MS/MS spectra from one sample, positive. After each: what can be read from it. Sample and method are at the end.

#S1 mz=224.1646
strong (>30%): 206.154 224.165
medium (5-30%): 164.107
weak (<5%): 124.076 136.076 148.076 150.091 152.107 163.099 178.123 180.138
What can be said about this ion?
Ion C13H22NO2+, likely [M+H]+ of C13H21NO2; structure open. Retention 481 s.
Fragment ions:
  224.165: precursor
  206.154: C13H20NO+
  178.123: C11H16NO+
  164.107: C10H14NO+
  152.107: C9H14NO+
  150.091: C9H12NO+

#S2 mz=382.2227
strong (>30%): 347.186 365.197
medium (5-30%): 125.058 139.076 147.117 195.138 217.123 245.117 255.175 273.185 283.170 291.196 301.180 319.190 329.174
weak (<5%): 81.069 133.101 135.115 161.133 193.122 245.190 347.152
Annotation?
Ion C20H32NO6+, likely [M+NH4]+ of C20H28O6; structure open. Retention 482 s.
Fragment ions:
  365.197: C20H29O6+
  347.186: C20H27O5+
  301.180: C19H25O3+
  291.196: C18H27O3+
  283.170: C19H23O2+
  273.185: C18H25O2+
  255.175: C18H23O+
  245.190: C17H25O+
  217.123: C14H17O2+
  195.138: C12H19O2+
  193.122: C12H17O2+
  161.133: C12H17+
  147.117: C11H15+
  139.076: C8H11O2+

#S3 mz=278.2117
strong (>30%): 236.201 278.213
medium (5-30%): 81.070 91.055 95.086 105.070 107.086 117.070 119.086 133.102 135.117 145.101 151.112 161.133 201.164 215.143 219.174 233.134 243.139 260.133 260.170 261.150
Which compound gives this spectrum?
Ion formula C17H28NO2+; adduct and structure open. Retention 484 s.
Fragment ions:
  278.213: precursor
  236.201: C15H26NO+
  219.174: C15H23O+
  215.143: C15H19O+
  201.164: C15H21+
  161.133: C12H17+
  151.112: C10H15O+
  135.117: C10H15+
  119.086: C9H11+
  117.070: C9H9+
  107.086: C8H11+
  105.070: C8H9+
  95.086: C7H11+
  91.055: C7H7+
  81.070: C6H9+

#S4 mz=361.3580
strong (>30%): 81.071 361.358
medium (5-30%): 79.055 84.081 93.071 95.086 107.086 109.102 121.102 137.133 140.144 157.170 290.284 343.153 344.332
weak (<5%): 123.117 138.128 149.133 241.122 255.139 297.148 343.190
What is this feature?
Ion C24H45N2+, likely [M+H]+ of C24H44N2; structure open. Retention 486 s.
Fragment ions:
  361.358: precursor
  344.332: C24H42N+
  157.170: C9H21N2+
  149.133: C11H17+
  140.144: C9H18N+
  138.128: C9H16N+
  137.133: C10H17+
  121.102: C9H13+
  109.102: C8H13+
  107.086: C8H11+
  95.086: C7H11+
  93.071: C7H9+
  84.081: C5H10N+
  81.071: C6H9+
  79.055: C6H7+
Candidates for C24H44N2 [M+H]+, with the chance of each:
  CC(C)=CCCC(C)=CCCC(C)=CCN(CC=C(C)C)CCCCN (in silico) 21%
  something else 79%

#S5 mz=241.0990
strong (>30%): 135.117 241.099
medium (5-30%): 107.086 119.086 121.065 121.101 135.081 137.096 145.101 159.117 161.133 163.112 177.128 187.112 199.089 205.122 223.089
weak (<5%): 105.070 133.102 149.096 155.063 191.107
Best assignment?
Ion formula C13H18ClO2+; adduct and structure open. Retention 487 s.
Fragment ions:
  241.099: precursor
  223.089: C13H16ClO+
  205.122: C13H17O2+
  199.089: C11H16ClO+
  191.107: C12H15O2+
  187.112: C13H15O+
  177.128: C12H17O+
  163.112: C11H15O+
  161.133: C12H17+
  159.117: C12H15+
  155.063: C9H12Cl+
  149.096: C10H13O+
  137.096: C9H13O+
  135.117: C10H15+
  135.081: C9H11O+
  121.101: C9H13+
  121.065: C8H9O+
  119.086: C9H11+
  107.086: C8H11+
  105.070: C8H9+

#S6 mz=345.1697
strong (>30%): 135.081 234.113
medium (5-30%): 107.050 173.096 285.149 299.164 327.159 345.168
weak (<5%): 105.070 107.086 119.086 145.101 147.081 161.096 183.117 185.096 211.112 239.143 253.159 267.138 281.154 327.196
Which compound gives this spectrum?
Ion formula C20H25O5+; adduct and structure open. Retention 488 s.
Fragment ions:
  345.168: precursor
  285.149: C18H21O3+
  281.154: C19H21O2+
  253.159: C18H21O+
  239.143: C17H19O+
  173.096: C12H13O+
  135.081: C9H11O+
  107.050: C7H7O+

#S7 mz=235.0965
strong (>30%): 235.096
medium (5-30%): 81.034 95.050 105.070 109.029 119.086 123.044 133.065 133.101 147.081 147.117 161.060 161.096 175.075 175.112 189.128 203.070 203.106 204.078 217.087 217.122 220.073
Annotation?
Ion formula C13H15O4+; adduct and structure open. Retention 488 s.
Fragment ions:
  235.096: precursor
  220.073: C12H12O4+•
  217.087: C13H13O3+
  204.078: C12H12O3+•
  203.070: C12H11O3+
  175.075: C11H11O2+
  161.096: C11H13O+
  161.060: C10H9O2+
  147.117: C11H15+
  147.081: C10H11O+
  133.065: C9H9O+
  123.044: C7H7O2+
  119.086: C9H11+
  109.029: C6H5O2+
  105.070: C8H9+
  95.050: C6H7O+
  81.034: C5H5O+

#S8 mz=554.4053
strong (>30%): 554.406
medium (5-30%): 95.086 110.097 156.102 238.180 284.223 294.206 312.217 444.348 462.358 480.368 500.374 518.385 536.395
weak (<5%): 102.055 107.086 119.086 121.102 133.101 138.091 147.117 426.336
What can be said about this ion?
Ion C31H56NO7+, likely [M+H]+ of C31H55NO7; structure open. Retention 489 s.
Fragment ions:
  554.406: precursor
  536.395: C31H54NO6+
  518.385: C31H52NO5+
  500.374: C31H50NO4+
  462.358: C28H48NO4+
  444.348: C28H46NO3+
  312.217: C17H30NO4+
  284.223: C16H30NO3+
  238.180: C14H24NO2+
  156.102: C8H14NO2+
  147.117: C11H15+
  138.091: C8H12NO+
  121.102: C9H13+
  119.086: C9H11+
  110.097: C7H12N+
  107.086: C8H11+
  102.055: C4H8NO2+
  95.086: C7H11+

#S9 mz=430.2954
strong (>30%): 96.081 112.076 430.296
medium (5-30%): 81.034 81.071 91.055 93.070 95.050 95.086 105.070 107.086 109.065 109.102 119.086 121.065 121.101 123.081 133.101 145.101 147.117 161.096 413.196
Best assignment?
Ion formula C26H40NO4+; adduct and structure open. Retention 491 s.
Fragment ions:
  430.296: precursor
  161.096: C11H13O+
  147.117: C11H15+
  123.081: C8H11O+
  121.101: C9H13+
  121.065: C8H9O+
  119.086: C9H11+
  112.076: C6H10NO+
  109.102: C8H13+
  109.065: C7H9O+
  107.086: C8H11+
  105.070: C8H9+
  96.081: C6H10N+
  95.086: C7H11+
  95.050: C6H7O+
  93.070: C7H9+
  91.055: C7H7+
  81.071: C6H9+
  81.034: C5H5O+

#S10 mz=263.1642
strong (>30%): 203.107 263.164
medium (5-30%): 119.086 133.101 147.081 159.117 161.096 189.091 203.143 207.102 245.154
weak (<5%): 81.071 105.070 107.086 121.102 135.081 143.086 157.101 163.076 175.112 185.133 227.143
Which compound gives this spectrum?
Ion formula C16H23O3+; adduct and structure open. Retention 492 s.
Fragment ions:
  263.164: precursor
  245.154: C16H21O2+
  227.143: C16H19O+
  207.102: C12H15O3+
  203.143: C14H19O+
  203.107: C13H15O2+
  189.091: C12H13O2+
  185.133: C14H17+
  175.112: C12H15O+
  163.076: C10H11O2+
  161.096: C11H13O+
  159.117: C12H15+
  157.101: C12H13+
  147.081: C10H11O+
  143.086: C11H11+
  135.081: C9H11O+
  121.102: C9H13+
  119.086: C9H11+
  107.086: C8H11+
  105.070: C8H9+
  81.071: C6H9+

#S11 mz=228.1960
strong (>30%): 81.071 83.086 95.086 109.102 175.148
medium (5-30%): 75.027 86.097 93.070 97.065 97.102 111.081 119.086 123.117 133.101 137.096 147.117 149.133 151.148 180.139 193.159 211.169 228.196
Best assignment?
Ion formula C13H26NO2+; adduct and structure open. Likely class: Fatty Acyls. Retention 495 s.
Fragment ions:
  228.196: precursor
  211.169: C13H23O2+
  193.159: C13H21O+
  180.139: C11H18NO+
  175.148: C13H19+
  151.148: C11H19+
  149.133: C11H17+
  147.117: C11H15+
  123.117: C9H15+
  119.086: C9H11+
  111.081: C7H11O+
  109.102: C8H13+
  97.102: C7H13+
  97.065: C6H9O+
  95.086: C7H11+
  93.070: C7H9+
  86.097: C5H12N+
  83.086: C6H11+
  81.071: C6H9+

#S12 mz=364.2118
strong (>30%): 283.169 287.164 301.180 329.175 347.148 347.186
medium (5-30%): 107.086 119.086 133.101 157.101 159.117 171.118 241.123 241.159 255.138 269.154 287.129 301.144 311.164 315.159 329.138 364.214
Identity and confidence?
Ion C20H30NO5+, likely [M+NH4]+ of C20H26O5; structure open. Retention 498 s.
Fragment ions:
  364.214: precursor
  347.186: C20H27O5+
  329.175: C20H25O4+
  315.159: C19H23O4+
  311.164: C20H23O3+
  301.180: C19H25O3+
  301.144: C18H21O4+
  287.164: C18H23O3+
  287.129: C17H19O4+
  283.169: C19H23O2+
  269.154: C18H21O2+
  241.159: C17H21O+
  171.118: C13H15+
  159.117: C12H15+
  157.101: C12H13+
  119.086: C9H11+
  107.086: C8H11+

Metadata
Instrument: Q Exactive
Preparation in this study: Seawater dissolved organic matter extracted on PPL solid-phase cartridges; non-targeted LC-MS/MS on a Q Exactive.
Run type: pooled QC
Data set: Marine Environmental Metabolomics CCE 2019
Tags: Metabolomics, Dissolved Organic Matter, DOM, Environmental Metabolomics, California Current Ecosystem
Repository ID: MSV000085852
